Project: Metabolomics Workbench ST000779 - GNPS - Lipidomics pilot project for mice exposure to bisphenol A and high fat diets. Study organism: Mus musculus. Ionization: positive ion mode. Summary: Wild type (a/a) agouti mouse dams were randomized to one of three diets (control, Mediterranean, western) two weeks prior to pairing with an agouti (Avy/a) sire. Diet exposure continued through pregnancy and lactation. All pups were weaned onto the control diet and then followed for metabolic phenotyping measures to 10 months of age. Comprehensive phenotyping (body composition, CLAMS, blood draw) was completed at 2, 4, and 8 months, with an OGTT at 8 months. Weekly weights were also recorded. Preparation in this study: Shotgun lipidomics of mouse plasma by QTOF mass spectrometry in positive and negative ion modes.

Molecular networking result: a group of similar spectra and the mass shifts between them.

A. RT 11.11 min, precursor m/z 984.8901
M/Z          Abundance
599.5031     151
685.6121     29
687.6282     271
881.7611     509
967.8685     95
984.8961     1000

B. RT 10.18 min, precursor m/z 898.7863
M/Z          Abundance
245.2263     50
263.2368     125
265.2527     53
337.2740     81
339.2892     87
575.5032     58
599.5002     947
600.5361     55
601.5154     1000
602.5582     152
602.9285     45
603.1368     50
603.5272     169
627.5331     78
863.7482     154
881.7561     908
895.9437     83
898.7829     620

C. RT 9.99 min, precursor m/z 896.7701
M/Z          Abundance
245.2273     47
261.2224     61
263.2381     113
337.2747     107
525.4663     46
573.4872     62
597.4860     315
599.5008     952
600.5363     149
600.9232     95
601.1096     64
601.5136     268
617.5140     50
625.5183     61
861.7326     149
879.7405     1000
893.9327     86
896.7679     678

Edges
B = C +H2 (2.0161)
A = B +C6H14 (86.1039)

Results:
B: [M+NH4]+ of TG 54:5, C57H100O6 (rule-based lipid annotation).
C: Level 3: TG 54:6 | C57H98O6 | [M+NH4]+. Sum composition; the individual chains are not resolved.
A: [M+NH4]+ of TG 60:4, C63H114O6 (rule-based lipid annotation). Only the total of carbons and double bonds is known.
